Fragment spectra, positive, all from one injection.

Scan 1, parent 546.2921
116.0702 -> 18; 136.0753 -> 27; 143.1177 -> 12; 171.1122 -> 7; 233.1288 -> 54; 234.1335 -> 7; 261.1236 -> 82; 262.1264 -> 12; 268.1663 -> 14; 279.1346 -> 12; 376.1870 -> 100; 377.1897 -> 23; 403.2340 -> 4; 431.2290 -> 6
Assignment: Main product ions: 261.1236 C14H17N2O3+, 233.1288 C13H17N2O2+. C27H40N5O7+; most likely C27H39N5O7 as [M+H]+. No structure assigned. Class: Polypeptides. Observed at 2.4 min.
Ranked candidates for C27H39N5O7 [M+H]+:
  CC(N)C(=O)NC(C(=O)N1CCCC1C(=O)NC(Cc1ccc(O)cc1)C(=O)N1CCCC1C(=O)O)C(C)C (0.09)
  CCC(C)C(NC(=O)CN)C(=O)N1CCCC1C(=O)NC(Cc1ccc(O)cc1)C(=O)N1CCCC1C(=O)O (in silico) (0.03)
  other (0.88)

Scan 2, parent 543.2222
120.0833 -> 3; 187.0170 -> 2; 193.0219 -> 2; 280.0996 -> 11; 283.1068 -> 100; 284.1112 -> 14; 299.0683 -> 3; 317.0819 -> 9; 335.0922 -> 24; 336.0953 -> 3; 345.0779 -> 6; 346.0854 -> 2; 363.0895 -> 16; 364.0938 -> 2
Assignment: Composition C28H32N4NaO6+; not identified further. Class: Carboxylic acids and derivatives. Observed at 1.6 min.

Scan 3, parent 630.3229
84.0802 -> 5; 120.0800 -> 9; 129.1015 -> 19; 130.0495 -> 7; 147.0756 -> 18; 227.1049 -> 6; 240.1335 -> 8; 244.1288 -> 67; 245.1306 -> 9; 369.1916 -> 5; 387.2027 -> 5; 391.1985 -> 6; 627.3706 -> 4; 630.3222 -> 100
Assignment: Main product ions: 240.1335 C11H18N3O3+, 147.0756 C5H11N2O3+, 130.0495 C5H8NO3+, 129.1015 C6H13N2O+, 120.0800 C8H10N+, 84.0802 C5H10N+. C30H44N7O8+; most likely C30H43N7O8 as [M+H]+. No structure assigned. Class: Polypeptides. Observed at 2.4 min.
Ranked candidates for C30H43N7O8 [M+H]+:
  NCCCCC(NC(=O)C1CCC(=O)N1)C(=O)NC(Cc1ccccc1)C(=O)N1CCCC1C(=O)NC(CCC(N)=O)C(=O)O (in silico) (0.23)
  other (0.77)

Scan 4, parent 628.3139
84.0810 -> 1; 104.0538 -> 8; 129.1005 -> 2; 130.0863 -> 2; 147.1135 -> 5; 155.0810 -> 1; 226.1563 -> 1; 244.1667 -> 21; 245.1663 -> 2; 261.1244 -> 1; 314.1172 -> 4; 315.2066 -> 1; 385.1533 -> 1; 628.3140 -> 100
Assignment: Main product ions: 147.1135 C6H15N2O2+, 104.0538 C4H10NS+. C27H46N7O8S+; most likely C27H45N7O8S as [M+H]+. No structure assigned. Class: Polypeptides. Observed at 1.6 min.
Ranked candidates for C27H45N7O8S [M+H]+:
  CSCCC(NC(=O)C(C)NC(=O)C1CCC(=O)N1)C(=O)NC(C)C(=O)N1CCCC1C(=O)NC(CCCCN)C(=O)O (in silico) (0.20)
  other (0.80)

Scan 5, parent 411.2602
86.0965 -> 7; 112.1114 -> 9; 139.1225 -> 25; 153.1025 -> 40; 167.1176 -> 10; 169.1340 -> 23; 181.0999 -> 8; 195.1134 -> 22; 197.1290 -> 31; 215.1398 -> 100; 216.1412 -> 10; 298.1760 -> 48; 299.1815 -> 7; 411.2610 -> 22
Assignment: Fragment formulas: 298.1760 C14H24N3O4+, 215.1398 C10H19N2O3+. C20H35N4O5+; most likely C20H34N4O5 as [M+H]+. No structure assigned. Observed at 2.5 min.

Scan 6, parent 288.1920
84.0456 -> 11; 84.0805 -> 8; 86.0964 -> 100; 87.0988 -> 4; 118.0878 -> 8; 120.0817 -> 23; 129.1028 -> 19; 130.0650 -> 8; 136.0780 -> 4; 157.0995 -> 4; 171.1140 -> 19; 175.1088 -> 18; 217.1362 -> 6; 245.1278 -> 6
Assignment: Fragment formulas: 120.0817 C8H10N+, 86.0964 C5H12N+. C13H26N3O4+; most likely C13H25N3O4 as [M+H]+. No structure assigned. Class: Polypeptides. Observed at 2.2 min.
Ranked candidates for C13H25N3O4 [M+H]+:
  Leu-Gly-Val, CC(C)CC(N)C(=O)NCC(=O)NC(C(=O)O)C(C)C (0.28)
  Ile-Gly-Val, CCC(C)C(N)C(=O)NCC(=O)NC(C(=O)O)C(C)C (0.17)
  other (0.55)

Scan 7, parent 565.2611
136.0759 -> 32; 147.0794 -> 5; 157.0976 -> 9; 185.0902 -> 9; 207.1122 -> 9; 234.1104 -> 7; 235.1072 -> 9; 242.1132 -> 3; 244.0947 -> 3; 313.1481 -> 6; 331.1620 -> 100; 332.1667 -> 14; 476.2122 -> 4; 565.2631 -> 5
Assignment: Assigned ions: 235.1072 C12H15N2O3+, 207.1122 C11H15N2O2+, 157.0976 C7H13N2O2+, 136.0759 C8H10NO+. C25H37N6O9+; most likely C25H36N6O9 as [M+H]+. No structure assigned. Class: Polypeptides. Observed at 1.1 min.
Ranked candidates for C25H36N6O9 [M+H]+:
  CC(N)C(=O)NC(Cc1ccc(O)cc1)C(=O)N1CCCC1C(=O)NC(CO)C(=O)NCC(=O)NC(C)C(=O)O (in silico) (0.10)
  CC(NC(=O)CNC(=O)C(CO)NC(=O)C1CCCN1C(=O)C(C)NC(=O)C(N)Cc1ccc(O)cc1)C(=O)O (in silico) (0.03)
  other (0.87)

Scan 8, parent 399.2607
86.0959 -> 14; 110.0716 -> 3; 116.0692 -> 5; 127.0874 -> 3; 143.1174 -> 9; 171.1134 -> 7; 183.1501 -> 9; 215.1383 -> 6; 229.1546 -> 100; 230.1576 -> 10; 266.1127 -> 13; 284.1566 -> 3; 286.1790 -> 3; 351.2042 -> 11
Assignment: Fragment formulas: 351.2042 C17H27N4O4+, 229.1546 C11H21N2O3+, 86.0959 C5H12N+. C19H35N4O5+; most likely C19H34N4O5 as [M+H]+. No structure assigned. Class: Polypeptides. Observed at 2.4 min.
Ranked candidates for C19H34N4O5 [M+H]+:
  CCC(C)C(NC(=O)C1CCCN1C(=O)C(NC(=O)C(C)N)C(C)C)C(=O)O (0.10)
  other (0.90)

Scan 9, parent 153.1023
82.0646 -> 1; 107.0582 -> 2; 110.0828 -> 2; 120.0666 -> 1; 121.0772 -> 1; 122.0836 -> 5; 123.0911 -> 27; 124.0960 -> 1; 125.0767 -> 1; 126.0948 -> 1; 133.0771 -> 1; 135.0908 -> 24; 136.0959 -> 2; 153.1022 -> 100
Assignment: Fragments: 135.0908 C8H11N2+, 123.0911 C7H11N2+. C8H13N2O+; most likely C8H12N2O as [M+H]+. No structure assigned. Observed at 1.2 min.
Ranked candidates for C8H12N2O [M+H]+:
  2-(3,6-dimethylpyrazin-2-yl)ethanol, Cc1cnc(C)c(CCO)n1 (0.30)
  2-(5,6-dimethylpyrazin-2-yl)ethanol, Cc1ncc(CCO)nc1C (0.07)
  Cc1cnc(CCO)c(C)n1 (in silico) (0.06)
  other (0.57)

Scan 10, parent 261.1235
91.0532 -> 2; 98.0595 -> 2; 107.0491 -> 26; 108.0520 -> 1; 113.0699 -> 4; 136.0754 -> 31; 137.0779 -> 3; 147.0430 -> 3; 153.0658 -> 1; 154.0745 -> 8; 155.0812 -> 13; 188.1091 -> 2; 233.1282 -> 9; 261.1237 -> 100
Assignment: Fragment formulas: 136.0754 C8H10NO+, 107.0491 C7H7O+. cyclo(tyrosyl-prolyl), C14H16N2O3, [M+H]+, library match (level 2). SMILES c1cc(CC2N=C(O)C3CCCN3C2=O)ccc1O. Observed at 1.5 min.

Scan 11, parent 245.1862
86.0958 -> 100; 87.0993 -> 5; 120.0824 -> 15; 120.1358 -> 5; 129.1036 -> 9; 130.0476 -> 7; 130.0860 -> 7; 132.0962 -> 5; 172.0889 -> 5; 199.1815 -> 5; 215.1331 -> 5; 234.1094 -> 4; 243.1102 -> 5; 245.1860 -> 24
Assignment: Peaks explained: 129.1036 C6H13N2O+, 86.0958 C5H12N+. C12H25N2O3+; most likely C12H24N2O3 as [M+H]+. No structure assigned. Observed at 1.7 min.
Ranked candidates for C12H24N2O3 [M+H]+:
  Leucylleucine, CC(C)CC(N)C(=O)NC(CC(C)C)C(=O)O (0.25)
  H-Leu-Ile-OH, CCC(C)C(NC(=O)C(N)CC(C)C)C(=O)O (0.06)
  other (0.69)

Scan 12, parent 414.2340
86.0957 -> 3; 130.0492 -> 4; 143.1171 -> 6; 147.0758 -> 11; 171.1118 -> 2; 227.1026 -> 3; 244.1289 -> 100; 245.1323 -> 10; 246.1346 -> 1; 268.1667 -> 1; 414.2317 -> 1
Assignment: Assigned ions: 244.1289 C10H18N3O4+, 147.0758 C5H11N2O3+. C18H32N5O6+; most likely C18H31N5O6 as [M+H]+. No structure assigned. Class: Polypeptides. Observed at 1.2 min.
Ranked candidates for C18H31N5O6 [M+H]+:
  CCC(C)C(NC(=O)CN)C(=O)N1CCCC1C(=O)NC(CCC(N)=O)C(=O)O (in silico) (0.11)
  CC(C)CC(NC(=O)CN)C(=O)N1CCCC1C(=O)NC(CCC(N)=O)C(=O)O (in silico) (0.05)
  other (0.84)

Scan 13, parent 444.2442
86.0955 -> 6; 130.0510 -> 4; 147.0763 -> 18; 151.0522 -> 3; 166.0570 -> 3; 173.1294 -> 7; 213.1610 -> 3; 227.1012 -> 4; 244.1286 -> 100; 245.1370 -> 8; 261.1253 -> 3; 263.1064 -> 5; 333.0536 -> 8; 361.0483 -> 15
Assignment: Fragments: 245.1370 C12H21O5+, 244.1286 C10H18N3O4+, 147.0763 C5H11N2O3+. C19H34N5O7+; most likely C19H33N5O7 as [M+H]+. No structure assigned. Observed at 1.5 min.
Ranked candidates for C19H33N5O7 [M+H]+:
  CCC(C)C(NC(=O)C(N)CO)C(=O)N1CCCC1C(=O)NC(CCC(N)=O)C(=O)O (in silico) (0.13)
  CC(C)CC(NC(=O)C(N)CO)C(=O)N1CCCC1C(=O)NC(CCC(N)=O)C(=O)O (in silico) (0.06)
  other (0.81)

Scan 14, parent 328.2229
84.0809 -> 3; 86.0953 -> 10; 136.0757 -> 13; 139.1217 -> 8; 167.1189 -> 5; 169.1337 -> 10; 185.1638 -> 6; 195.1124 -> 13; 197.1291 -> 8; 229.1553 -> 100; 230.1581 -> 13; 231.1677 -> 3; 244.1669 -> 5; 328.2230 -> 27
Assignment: Peaks explained: 229.1553 C11H21N2O3+, 195.1124 C10H15N2O2+, 136.0757 C8H10NO+. C16H30N3O4+; most likely C16H29N3O4 as [M+H]+. No structure assigned. Observed at 2.3 min.
Ranked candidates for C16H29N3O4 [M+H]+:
  Diprotin B, CC(C)CC(NC(=O)C1CCCN1C(=O)C(N)C(C)C)C(=O)O (0.44)
  CCC(C)C(NC(=O)C1CCCN1C(=O)C(N)C(C)C)C(=O)O (0.30)
  other (0.26)

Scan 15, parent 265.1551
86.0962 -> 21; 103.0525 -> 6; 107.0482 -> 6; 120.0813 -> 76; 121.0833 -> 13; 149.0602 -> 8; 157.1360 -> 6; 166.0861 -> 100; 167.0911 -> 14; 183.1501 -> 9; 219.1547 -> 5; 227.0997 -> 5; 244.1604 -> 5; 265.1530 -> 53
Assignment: Fragment formulas: 166.0861 C9H12NO2+, 120.0813 C8H10N+. C14H21N2O3+; most likely C14H20N2O3 as [M+H]+. No structure assigned. Class: Carboxylic acids and derivatives. Observed at 2.0 min.
Ranked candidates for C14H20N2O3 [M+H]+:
  Valylphenylalanine, CC(C)C(N)C(=O)NC(Cc1ccccc1)C(=O)O (0.30)
  other (0.70)

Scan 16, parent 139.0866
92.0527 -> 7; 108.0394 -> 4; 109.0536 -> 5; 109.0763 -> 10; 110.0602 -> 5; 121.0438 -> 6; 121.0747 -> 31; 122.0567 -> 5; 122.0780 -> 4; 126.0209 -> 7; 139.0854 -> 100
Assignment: Fragment formulas: 121.0747 C7H9N2+, 109.0763 C6H9N2+. C7H11N2O+; most likely C7H10N2O as [M+H]+. No structure assigned. Observed at 1.4 min.
Ranked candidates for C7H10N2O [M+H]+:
  2,3,4,5-tetrahydro-1H-indazol-4-ol, OC1CC=CC2=C1CNN2 (0.19)
  [2-(methylamino)-3-pyridinyl]methanol, CNc1ncccc1CO (0.07)
  2-(hydroxymethylidene)-N-methylidenepent-3-enimidamide, C=NC(=N)C(C=CC)=CO (0.06)
  other (0.68)

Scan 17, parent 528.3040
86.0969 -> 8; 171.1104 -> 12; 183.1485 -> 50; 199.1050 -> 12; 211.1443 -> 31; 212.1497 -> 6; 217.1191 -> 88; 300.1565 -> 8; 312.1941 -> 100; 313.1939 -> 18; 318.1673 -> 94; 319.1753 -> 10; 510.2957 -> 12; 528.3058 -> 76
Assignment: Fragments: 312.1941 C15H26N3O4+, 217.1191 C9H17N2O4+, 211.1443 C11H19N2O2+, 183.1485 C10H19N2O+. C24H42N5O8+; most likely C24H41N5O8 as [M+H]+. No structure assigned. Class: Polypeptides. Observed at 1.9 min.
Ranked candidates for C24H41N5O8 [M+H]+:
  CCC(C)C(NC(=O)C1CCCN1)C(=O)NC(C(=O)N1CCCC1C(=O)NC(C(=O)O)C(C)O)C(C)O (in silico) (0.08)
  CC(C)CC(NC(=O)C1CCCN1)C(=O)NC(C(=O)N1CCCC1C(=O)NC(C(=O)O)C(C)O)C(C)O (in silico) (0.05)
  other (0.87)

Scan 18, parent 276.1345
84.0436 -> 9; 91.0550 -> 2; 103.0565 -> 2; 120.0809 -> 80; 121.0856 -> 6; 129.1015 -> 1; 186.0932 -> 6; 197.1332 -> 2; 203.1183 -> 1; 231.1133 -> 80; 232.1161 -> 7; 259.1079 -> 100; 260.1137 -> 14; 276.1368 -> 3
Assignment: Fragment formulas: 259.1079 C14H15N2O3+, 231.1133 C13H15N2O2+, 120.0809 C8H10N+, 84.0436 C4H6NO+. Composition C14H18N3O3+; not identified further. Class: Carboxylic acids and derivatives. Observed at 1.2 min.
Ranked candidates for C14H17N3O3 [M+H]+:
  Cyclo(S-Phe-S-Gln), NC(=O)CCC1NC(=O)C(Cc2ccccc2)NC1=O (0.30)
  other (0.70)

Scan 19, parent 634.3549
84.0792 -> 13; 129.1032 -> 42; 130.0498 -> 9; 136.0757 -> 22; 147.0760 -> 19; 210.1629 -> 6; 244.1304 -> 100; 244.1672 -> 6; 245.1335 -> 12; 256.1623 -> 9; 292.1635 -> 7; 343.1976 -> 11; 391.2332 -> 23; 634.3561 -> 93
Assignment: Main product ions: 147.0760 C5H11N2O3+, 136.0757 C8H10NO+, 130.0498 C5H8NO3+, 129.1032 C6H13N2O+, 84.0792 C5H10N+. C30H48N7O8+; most likely C30H47N7O8 as [M+H]+. No structure assigned. Class: Carboxylic acids and derivatives. Observed at 2.0 min.
Ranked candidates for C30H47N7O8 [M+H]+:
  CC(C)C(NC(=O)C(CCCCN)NC(=O)C(N)Cc1ccc(O)cc1)C(=O)N1CCCC1C(=O)NC(CCC(N)=O)C(=O)O (in silico) (0.21)
  CC(C)C(NC(=O)C(Cc1ccc(O)cc1)NC(=O)C(N)CCCCN)C(=O)N1CCCC1C(=O)NC(CCC(N)=O)C(=O)O (in silico) (0.04)
  other (0.75)

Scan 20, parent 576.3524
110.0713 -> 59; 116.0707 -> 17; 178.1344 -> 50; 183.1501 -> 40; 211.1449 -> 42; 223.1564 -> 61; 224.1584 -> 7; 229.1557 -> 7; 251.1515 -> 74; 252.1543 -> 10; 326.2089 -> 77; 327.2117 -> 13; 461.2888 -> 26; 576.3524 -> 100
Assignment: Fragments: 211.1449 C11H19N2O2+, 183.1501 C10H19N2O+, 178.1344 C10H16N3+, 110.0713 C5H8N3+. C28H46N7O6+; most likely C28H45N7O6 as [M+H]+. No structure assigned. Observed at 2.5 min.
Ranked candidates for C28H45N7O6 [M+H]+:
  CC(C)CC(NC(=O)C1CCCN1C(=O)C(CC(C)C)NC(=O)C(N)Cc1cnc[nH]1)C(=O)N1CCCC1C(=O)O (0.13)
  CCC(C)C(NC(=O)C1CCCN1C(=O)C(NC(=O)C(N)Cc1cnc[nH]1)C(C)CC)C(=O)N1CCCC1C(=O)O (in silico) (0.04)
  CCC(C)C(NC(=O)C(N)Cc1cnc[nH]1)C(=O)N1CCCC1C(=O)NC(CC(C)C)C(=O)N1CCCC1C(=O)O (in silico) (0.03)
  other (0.80)

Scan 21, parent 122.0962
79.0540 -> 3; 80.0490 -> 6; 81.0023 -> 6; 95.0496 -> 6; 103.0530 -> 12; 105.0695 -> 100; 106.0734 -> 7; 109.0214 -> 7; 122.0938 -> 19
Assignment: Peaks explained: 105.0695 C8H9+, 80.0490 C5H6N+. Composition C8H12N+; not identified further. Class: Benzene and substituted derivatives. Observed at 1.3 min.

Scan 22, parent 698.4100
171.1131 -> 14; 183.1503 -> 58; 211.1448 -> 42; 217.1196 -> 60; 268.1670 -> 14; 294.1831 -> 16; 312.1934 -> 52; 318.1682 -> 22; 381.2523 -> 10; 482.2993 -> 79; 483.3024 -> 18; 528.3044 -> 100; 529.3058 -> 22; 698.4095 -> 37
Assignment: Fragments: 211.1448 C11H19N2O2+, 183.1503 C10H19N2O+. C32H56N7O10+; most likely C32H55N7O10 as [M+H]+. No structure assigned. Class: Polypeptides. Observed at 2.4 min.

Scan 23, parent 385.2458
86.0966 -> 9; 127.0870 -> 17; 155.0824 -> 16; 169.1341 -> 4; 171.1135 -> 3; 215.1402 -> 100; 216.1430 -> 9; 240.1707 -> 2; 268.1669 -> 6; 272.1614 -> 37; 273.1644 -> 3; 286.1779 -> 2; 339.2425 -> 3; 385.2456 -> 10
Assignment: Fragment formulas: 215.1402 C10H19N2O3+, 127.0870 C6H11N2O+. C18H33N4O5+; most likely C18H32N4O5 as [M+H]+. No structure assigned. Class: Polypeptides. Observed at 2.4 min.
Ranked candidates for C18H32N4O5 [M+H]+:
  CCC(C)C(N)C(=O)NCC(=O)N1CCCC1C(=O)NC(C(=O)O)C(C)C (in silico) (0.11)
  CC(C)CC(N)C(=O)NCC(=O)N1CCCC1C(=O)NC(C(=O)O)C(C)C (in silico) (0.11)
  other (0.78)

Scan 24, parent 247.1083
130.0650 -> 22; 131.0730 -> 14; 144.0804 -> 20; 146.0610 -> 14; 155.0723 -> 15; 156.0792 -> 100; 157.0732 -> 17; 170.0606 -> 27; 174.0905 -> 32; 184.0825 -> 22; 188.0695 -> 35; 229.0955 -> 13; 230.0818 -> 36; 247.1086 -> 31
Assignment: C13H15N2O3+; most likely C13H14N2O3 as [M+H]+. No structure assigned. Observed at 1.5 min.
Ranked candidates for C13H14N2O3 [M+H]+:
  O=C(O)C1Cc2c([nH]c3ccccc23)C(CO)N1 (0.38)
  Hyrtioreticulin C, CC1NC(C(=O)O)Cc2c[nH]c3ccc(O)c1c23 (0.24)
  other (0.38)

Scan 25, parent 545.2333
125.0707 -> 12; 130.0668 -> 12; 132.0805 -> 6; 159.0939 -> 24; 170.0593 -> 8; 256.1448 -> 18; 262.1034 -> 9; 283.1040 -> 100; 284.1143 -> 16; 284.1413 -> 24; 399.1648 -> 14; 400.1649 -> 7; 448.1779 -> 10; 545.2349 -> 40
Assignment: Peaks explained: 448.1779 C20H26N5O7+, 262.1034 C9H16N3O6+, 256.1448 C15H18N3O+, 125.0707 C6H9N2O+. C25H33N6O8+; most likely C25H32N6O8 as [M+H]+. No structure assigned. Observed at 1.5 min.
Ranked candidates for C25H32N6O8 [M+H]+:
  NC(=O)CCC(NC(=O)C(CC(=O)O)NC(=O)C(Cc1c[nH]c2ccccc12)NC(=O)C1CCCN1)C(=O)O (in silico) (0.21)
  other (0.79)

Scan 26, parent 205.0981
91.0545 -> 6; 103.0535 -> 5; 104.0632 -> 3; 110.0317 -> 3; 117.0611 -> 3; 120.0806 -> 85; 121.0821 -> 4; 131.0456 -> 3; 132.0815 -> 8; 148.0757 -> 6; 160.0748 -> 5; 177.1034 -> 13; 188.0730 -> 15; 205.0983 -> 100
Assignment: Assigned ions: 177.1034 C10H13N2O+, 148.0757 C9H10NO+, 132.0815 C9H10N+, 120.0806 C8H10N+, 103.0535 C8H7+, 91.0545 C7H7+. Composition C11H13N2O2+; not identified further. Class: Carboxylic acids and derivatives. Possibly formed in the source. Observed at 1.4 min.

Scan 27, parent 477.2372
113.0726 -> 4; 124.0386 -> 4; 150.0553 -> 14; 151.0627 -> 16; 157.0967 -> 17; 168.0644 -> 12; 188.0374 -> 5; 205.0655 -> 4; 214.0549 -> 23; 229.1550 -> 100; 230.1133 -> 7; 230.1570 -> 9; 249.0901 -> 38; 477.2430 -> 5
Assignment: Assigned ions: 229.1550 C11H21N2O3+, 157.0967 C7H13N2O2+, 150.0553 C8H8NO2+. Composition C20H37N4O7S+; not identified further. Observed at 1.9 min.

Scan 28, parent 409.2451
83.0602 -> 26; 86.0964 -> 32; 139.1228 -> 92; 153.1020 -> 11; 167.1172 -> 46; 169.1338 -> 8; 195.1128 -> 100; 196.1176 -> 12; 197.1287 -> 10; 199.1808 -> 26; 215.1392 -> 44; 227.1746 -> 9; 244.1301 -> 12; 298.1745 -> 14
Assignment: Fragment formulas: 195.1128 C10H15N2O2+, 139.1228 C8H15N2+. C20H33N4O5+; most likely C20H32N4O5 as [M+H]+. No structure assigned. Class: Carboxylic acids and derivatives. Observed at 2.4 min.
Ranked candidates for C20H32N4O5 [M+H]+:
  CC(C)C(NC(=O)C1CCCN1C(=O)C1CCCN1C(=O)C1CCCN1)C(=O)O (in silico) (0.07)
  CC(C)C(NC(=O)C1CCCN1C(=O)C1CCCN1)C(=O)N1CCCC1C(=O)O (in silico) (0.05)
  other (0.88)

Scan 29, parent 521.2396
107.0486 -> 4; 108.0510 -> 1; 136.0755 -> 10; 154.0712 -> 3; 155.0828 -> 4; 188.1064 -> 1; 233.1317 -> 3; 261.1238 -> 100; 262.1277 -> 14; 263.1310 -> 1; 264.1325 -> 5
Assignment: Assigned ions: 261.1238 C14H17N2O3+, 155.0828 C7H11N2O2+, 136.0755 C8H10NO+. Composition C28H33N4O6+; not identified further. Class: Carboxylic acids and derivatives. Observed at 1.5 min.

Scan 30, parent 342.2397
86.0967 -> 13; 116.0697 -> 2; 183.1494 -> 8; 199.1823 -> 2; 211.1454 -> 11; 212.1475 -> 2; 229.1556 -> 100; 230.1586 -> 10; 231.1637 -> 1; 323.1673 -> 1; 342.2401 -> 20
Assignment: Fragments: 229.1556 C11H21N2O3+, 211.1454 C11H19N2O2+, 183.1494 C10H19N2O+, 86.0967 C5H12N+. diprotin A, CCC(C)C(N)C(=O)N1CCCC1C(=O)NC(C(=O)O)C(C)CC or a close isomer (C17H31N3O4, [M+H]+). Class: Carboxylic acids and derivatives. Observed at 2.5 min.
Ranked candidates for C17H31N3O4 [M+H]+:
  diprotin A, CCC(C)C(N)C(=O)N1CCCC1C(=O)NC(C(=O)O)C(C)CC (0.20)
  Leu-Pro-Ile, CCC(C)C(NC(=O)C1CCCN1C(=O)C(N)CC(C)C)C(=O)O (0.07)
  Ile-Pro-Leu, CCC(C)C(N)C(=O)N1CCCC1C(=O)NC(CC(C)C)C(=O)O (0.06)
  Leu-Pro-Leu, CC(C)CC(N)C(=O)N1CCCC1C(=O)NC(CC(C)C)C(=O)O (0.05)
  other (0.62)

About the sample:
Study organism: Escherichia coli
Mass spectrometer: maXis 4G
Run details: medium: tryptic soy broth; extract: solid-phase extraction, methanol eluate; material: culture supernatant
Title: AMG Bloom Attack
